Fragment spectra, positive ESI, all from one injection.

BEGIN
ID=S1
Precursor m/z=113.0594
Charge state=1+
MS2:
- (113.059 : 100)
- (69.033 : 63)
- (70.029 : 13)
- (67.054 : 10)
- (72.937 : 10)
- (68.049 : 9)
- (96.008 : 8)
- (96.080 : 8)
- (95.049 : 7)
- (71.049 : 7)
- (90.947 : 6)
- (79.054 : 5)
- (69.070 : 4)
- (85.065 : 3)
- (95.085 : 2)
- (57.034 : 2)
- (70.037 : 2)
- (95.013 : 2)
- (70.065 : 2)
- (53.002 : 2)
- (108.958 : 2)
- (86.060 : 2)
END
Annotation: The ion is C6H9O2+. Eluted at 104 s.
Peak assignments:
  113.059: C6H9O2+ precursor
  95.049: C6H7O+ (H2O lost)
  85.065: C5H9O+ (CO lost)
  71.049: C4H7O+ (C2H2O lost)
  69.070: C5H9+ (CO2 lost)
  69.033: C4H5O+ (C2H4O lost)
  67.054: C5H7+ (CH2O2 lost)
Ranked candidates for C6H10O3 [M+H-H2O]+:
  (Hydroxyethyl)methacrylate, C=C(C)C(=O)OCCO, p=0.14
  not listed, p=0.86

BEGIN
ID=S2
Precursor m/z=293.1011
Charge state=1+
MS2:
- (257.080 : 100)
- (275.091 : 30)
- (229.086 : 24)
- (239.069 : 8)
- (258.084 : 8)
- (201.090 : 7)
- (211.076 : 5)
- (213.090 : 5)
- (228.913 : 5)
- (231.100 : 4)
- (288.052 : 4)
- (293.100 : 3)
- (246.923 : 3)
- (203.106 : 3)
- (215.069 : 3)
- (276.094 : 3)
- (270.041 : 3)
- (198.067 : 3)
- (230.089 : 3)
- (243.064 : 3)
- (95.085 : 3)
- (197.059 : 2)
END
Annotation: Level 2: Altenuene | C15H16O6 | [M+H]+ | COc1cc(O)c2c(c1)C1=CC(O)C(O)CC1(C)OC2=O. (Organoheterocyclic compounds / Benzopyrans). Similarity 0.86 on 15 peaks. Eluted at 105 s.
Peak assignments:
  293.100: C15H17O6+ precursor
  275.091: C15H15O5+ (H2O lost)
  257.080: C15H13O4+ (2 H2O lost)
  239.069: C15H11O3+ (3 H2O lost)
  231.100: C14H15O3+ (CH2O3 lost)
  229.086: C14H13O3+ (CH2O2 + H2O lost)
  215.069: C13H11O3+ (C2H6O3 lost)
  213.090: C14H13O2+ (CH4O4 lost)
  211.076: C14H11O2+ (CH6O4 lost)
  203.106: C13H15O2+ (C2H2O4 lost)
  201.090: C13H13O2+ (C2H4O4 lost)
  197.059: C13H9O2+ (C2H8O4 lost)

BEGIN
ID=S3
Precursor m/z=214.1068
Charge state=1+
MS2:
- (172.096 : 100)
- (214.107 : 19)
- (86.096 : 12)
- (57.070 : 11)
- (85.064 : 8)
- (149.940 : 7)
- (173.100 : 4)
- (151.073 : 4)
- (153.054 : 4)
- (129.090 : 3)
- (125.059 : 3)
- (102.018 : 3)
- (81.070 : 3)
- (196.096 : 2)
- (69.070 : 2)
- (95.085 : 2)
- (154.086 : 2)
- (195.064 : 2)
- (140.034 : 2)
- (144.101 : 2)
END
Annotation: The ion is C10H16NO4+. Eluted at 107 s.
Peak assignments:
  214.107: C10H16NO4+ precursor
  172.096: C8H14NO3+ (C2H2O lost)
  86.096: C5H12N+ (C5H4O4 lost)
  85.064: C5H9O+ (C5H7NO3 lost)
  57.070: C4H9+ (C6H7NO4 lost)

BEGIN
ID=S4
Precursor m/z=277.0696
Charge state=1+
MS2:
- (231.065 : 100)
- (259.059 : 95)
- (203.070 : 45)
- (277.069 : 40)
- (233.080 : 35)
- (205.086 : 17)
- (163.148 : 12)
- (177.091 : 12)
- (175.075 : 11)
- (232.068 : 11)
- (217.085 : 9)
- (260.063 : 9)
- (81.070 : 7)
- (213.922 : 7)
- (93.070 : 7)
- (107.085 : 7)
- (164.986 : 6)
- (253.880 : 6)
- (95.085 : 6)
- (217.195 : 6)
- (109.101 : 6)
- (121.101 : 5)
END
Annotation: Likely formula C14H12O6 ([M+H]+, ion C14H13O6+). Eluted at 108 s.
Peak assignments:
  277.069: C14H13O6+ precursor
  259.059: C14H11O5+ (H2O lost)
  233.080: C13H13O4+ (CO2 lost)
  231.065: C13H11O4+ (CH2O2 lost)
  205.086: C12H13O3+ (C2O3 lost)
  203.070: C12H11O3+ (C2H2O3 lost)
  177.091: C11H13O2+ (C3O4 lost)
  175.075: C11H11O2+ (C3H2O4 lost)
  93.070: C7H9+ (C7H4O6 lost)
  81.070: C6H9+ (C8H4O6 lost)

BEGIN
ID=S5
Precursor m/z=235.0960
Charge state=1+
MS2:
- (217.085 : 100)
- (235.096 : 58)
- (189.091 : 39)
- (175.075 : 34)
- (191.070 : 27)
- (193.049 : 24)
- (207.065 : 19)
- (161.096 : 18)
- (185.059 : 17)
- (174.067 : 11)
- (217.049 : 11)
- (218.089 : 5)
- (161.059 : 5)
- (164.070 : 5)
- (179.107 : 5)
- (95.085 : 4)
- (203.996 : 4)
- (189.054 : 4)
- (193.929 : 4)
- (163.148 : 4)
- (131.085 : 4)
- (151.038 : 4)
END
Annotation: Likely formula C13H14O4 ([M+H]+, ion C13H15O4+). Eluted at 109 s.
Peak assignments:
  235.096: C13H15O4+ precursor
  217.085: C13H13O3+ (H2O lost)
  207.065: C11H11O4+ (C2H4 lost)
  193.049: C10H9O4+ (C3H6 lost)
  191.070: C11H11O3+ (C2H4O lost)
  189.091: C12H13O2+ (CH2O2 lost)
  185.059: C12H9O2+ (CH6O2 lost)
  179.107: C11H15O2+ (C2O2 lost)
  175.075: C11H11O2+ (C2H4O2 lost)
  174.067: C11H10O2+•
  161.096: C11H13O+ (C2H2O3 lost)
  161.059: C10H9O2+ (C3H6O2 lost)
  95.085: C7H11+ (C6H4O4 lost)

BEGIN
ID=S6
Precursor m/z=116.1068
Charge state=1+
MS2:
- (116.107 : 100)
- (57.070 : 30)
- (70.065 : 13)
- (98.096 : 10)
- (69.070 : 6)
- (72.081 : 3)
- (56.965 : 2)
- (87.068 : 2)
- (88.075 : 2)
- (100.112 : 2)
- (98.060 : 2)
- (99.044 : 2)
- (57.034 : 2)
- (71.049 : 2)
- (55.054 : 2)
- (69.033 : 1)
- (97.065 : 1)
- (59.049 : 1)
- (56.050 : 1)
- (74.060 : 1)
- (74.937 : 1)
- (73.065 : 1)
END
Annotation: The ion is C6H14NO+. Eluted at 110 s.
Peak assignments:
  116.107: C6H14NO+ precursor
  98.096: C6H12N+ (H2O lost)
  88.075: C4H10NO+ (C2H4 lost)
  74.060: C3H8NO+ (C3H6 lost)
  72.081: C4H10N+ (C2H4O lost)
  71.049: C4H7O+ (C2H7N lost)
  70.065: C4H8N+ (C2H6O lost)
  69.070: C5H9+ (CH5NO lost)
  59.049: C3H7O+ (C3H7N lost)
  57.070: C4H9+ (C2H5NO lost)
  57.034: C3H5O+ (C3H9N lost)
  56.050: C3H6N+ (C3H8O lost)
  55.054: C4H7+ (C2H7NO lost)

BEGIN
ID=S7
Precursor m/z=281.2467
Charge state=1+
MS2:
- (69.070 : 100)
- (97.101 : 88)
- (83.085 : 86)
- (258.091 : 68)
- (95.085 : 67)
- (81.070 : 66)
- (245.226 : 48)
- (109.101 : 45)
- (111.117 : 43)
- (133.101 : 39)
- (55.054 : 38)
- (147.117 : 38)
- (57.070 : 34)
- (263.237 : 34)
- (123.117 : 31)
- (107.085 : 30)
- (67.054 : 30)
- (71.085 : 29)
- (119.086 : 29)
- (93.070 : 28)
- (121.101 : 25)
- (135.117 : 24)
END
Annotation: The ion is C18H33O2+. Class: Fatty Acyls. Eluted at 113 s.
Peak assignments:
  263.237: C18H31O+ (H2O lost)
  245.226: C18H29+ (2 H2O lost)
  147.117: C11H15+ (C7H18O2 lost)
  135.117: C10H15+ (C8H18O2 lost)
  133.101: C10H13+ (C8H20O2 lost)
  123.117: C9H15+ (C9H18O2 lost)
  121.101: C9H13+ (C9H20O2 lost)
  119.086: C9H11+ (C9H22O2 lost)
  111.117: C8H15+ (C10H18O2 lost)
  109.101: C8H13+ (C10H20O2 lost)
  107.085: C8H11+ (C10H22O2 lost)
  97.101: C7H13+ (C11H20O2 lost)
  95.085: C7H11+ (C11H22O2 lost)
  93.070: C7H9+ (C11H24O2 lost)
  83.085: C6H11+ (C12H22O2 lost)
  81.070: C6H9+
  71.085: C5H11+
  69.070: C5H9+
  67.054: C5H7+
  57.070: C4H9+
  55.054: C4H7+

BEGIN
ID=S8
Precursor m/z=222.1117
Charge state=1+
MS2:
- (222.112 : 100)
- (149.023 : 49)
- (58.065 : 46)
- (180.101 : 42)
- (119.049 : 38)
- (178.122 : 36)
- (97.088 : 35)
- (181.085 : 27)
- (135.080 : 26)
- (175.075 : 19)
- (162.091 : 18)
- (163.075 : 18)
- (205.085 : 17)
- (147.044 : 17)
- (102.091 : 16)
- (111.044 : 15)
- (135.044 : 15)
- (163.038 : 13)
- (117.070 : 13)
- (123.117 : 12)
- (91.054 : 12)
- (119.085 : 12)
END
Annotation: The ion is C12H16NO3+. Eluted at 114 s.
Peak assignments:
  222.112: C12H16NO3+ precursor
  205.085: C12H13O3+ (NH3 lost)
  181.085: C10H13O3+ (C2H3N lost)
  180.101: C10H14NO2+ (C2H2O lost)
  178.122: C11H16NO+ (CO2 lost)
  175.075: C11H11O2+ (CH5NO lost)
  163.075: C10H11O2+ (C2H5NO lost)
  163.038: C9H7O3+ (C3H9N lost)
  162.091: C10H12NO+ (C2H4O2 lost)
  149.023: C8H5O3+ (C4H11N lost)
  147.044: C9H7O2+ (C3H9NO lost)
  135.080: C9H11O+ (C3H5NO2 lost)
  135.044: C8H7O2+ (C4H9NO lost)
  123.117: C9H15+ (C3HNO3 lost)
  119.085: C9H11+ (C3H5NO3 lost)
  119.049: C8H7O+ (C4H9NO2 lost)
  117.070: C9H9+ (C3H7NO3 lost)
  111.044: C6H7O2+ (C6H9NO lost)
  102.091: C5H12NO+ (C7H4O2 lost)
  91.054: C7H7+ (C5H9NO3 lost)
  58.065: C3H8N+ (C9H8O3 lost)

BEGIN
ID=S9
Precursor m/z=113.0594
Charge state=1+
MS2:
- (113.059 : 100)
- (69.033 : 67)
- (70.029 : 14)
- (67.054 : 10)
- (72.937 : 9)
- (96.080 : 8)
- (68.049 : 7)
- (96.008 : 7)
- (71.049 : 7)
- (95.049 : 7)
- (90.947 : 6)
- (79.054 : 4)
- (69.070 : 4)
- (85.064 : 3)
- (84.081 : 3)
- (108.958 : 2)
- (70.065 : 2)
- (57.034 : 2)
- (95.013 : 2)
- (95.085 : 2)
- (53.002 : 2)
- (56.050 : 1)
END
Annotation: The ion is C6H9O2+. Eluted at 115 s.
Peak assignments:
  113.059: C6H9O2+ precursor
  95.049: C6H7O+ (H2O lost)
  85.064: C5H9O+ (CO lost)
  71.049: C4H7O+ (C2H2O lost)
  69.070: C5H9+ (CO2 lost)
  69.033: C4H5O+ (C2H4O lost)
  67.054: C5H7+ (CH2O2 lost)
Ranked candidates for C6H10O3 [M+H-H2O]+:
  (Hydroxyethyl)methacrylate, C=C(C)C(=O)OCCO, p=0.14
  not listed, p=0.86

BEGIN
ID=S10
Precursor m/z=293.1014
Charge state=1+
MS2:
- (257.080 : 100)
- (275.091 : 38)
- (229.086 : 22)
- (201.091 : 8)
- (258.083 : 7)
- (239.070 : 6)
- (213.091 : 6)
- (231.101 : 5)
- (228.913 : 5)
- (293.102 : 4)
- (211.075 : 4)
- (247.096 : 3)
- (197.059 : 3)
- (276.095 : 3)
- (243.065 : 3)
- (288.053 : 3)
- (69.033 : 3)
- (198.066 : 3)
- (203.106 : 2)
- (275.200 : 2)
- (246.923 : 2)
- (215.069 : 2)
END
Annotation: Altenuene, C15H16O6, [M+H]+, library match (level 2). SMILES COc1cc(O)c2c(c1)C1=CC(O)C(O)CC1(C)OC2=O. Belongs to Organoheterocyclic compounds / Benzopyrans. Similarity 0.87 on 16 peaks. Eluted at 115 s.
Peak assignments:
  293.102: C15H17O6+ precursor
  275.091: C15H15O5+ (H2O lost)
  257.080: C15H13O4+ (2 H2O lost)
  239.070: C15H11O3+ (3 H2O lost)
  231.101: C14H15O3+ (CH2O3 lost)
  229.086: C14H13O3+ (CH2O2 + H2O lost)
  215.069: C13H11O3+ (C2H6O3 lost)
  213.091: C14H13O2+ (CH4O4 lost)
  211.075: C14H11O2+ (CH6O4 lost)
  203.106: C13H15O2+ (C2H2O4 lost)
  201.091: C13H13O2+ (C2H4O4 lost)
  197.059: C13H9O2+ (C2H8O4 lost)
  69.033: C4H5O+

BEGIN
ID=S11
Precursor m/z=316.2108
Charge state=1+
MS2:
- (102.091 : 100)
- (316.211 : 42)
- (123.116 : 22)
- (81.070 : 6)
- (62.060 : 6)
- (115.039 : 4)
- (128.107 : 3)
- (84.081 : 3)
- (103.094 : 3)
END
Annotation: Likely formula C16H29NO5 ([M+H]+, ion C16H30NO5+). Class: Fatty Acyls. Eluted at 116 s.
Peak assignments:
  316.211: C16H30NO5+ precursor
  123.116: C9H15+ (C7H15NO5 lost)
  102.091: C5H12NO+
  81.070: C6H9+
  62.060: C2H8NO+
Ranked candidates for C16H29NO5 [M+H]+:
  COC(=O)CCC(=O)OCCN1C(C)(C)CC(O)CC1(C)C, p=0.11
  CC1(C)CC(OC(=O)CCCC(=O)O)CC(C)(C)N1CCO (in silico), p=0.03
  COC(=O)CCC(=O)OC1CC(C)(C)N(CCO)C(C)(C)C1 (in silico), p=0.03
  not listed, p=0.83

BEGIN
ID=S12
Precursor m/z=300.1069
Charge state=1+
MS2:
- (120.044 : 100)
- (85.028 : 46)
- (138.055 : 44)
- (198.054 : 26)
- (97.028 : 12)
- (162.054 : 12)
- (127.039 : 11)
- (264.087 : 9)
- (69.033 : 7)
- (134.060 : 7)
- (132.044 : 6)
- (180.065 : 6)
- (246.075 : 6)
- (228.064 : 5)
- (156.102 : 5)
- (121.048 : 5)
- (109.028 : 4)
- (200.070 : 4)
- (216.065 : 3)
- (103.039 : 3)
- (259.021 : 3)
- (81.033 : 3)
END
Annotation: The ion is C13H18NO7+. Eluted at 117 s.
Peak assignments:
  264.087: C13H14NO5+ (2 H2O lost)
  246.075: C13H12NO4+ (3 H2O lost)
  198.054: C12H8NO2+ (CH10O5 lost)
  180.065: C9H10NO3+ (C4H8O4 lost)
  162.054: C9H8NO2+ (C4H10O5 lost)
  156.102: C8H14NO2+ (C5H4O5 lost)
  138.055: C7H8NO2+ (C6H10O5 lost)
  134.060: C8H8NO+ (C5H10O6 lost)
  132.044: C8H6NO+ (C5H12O6 lost)
  127.039: C6H7O3+ (C7H11NO4 lost)
  120.044: C7H6NO+ (C6H12O6 lost)
  109.028: C6H5O2+ (C7H13NO5 lost)
  97.028: C5H5O2+
  85.028: C4H5O2+
  69.033: C4H5O+

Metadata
Species: Alternaria
Mass spectrometer: Q Exactive
Preparation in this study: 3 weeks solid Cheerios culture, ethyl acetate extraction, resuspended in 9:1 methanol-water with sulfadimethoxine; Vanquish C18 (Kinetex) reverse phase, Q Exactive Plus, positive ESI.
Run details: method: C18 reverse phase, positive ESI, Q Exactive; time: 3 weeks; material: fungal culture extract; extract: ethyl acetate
Data set: Chemical and Genetic Fungal Diversity
MassIVE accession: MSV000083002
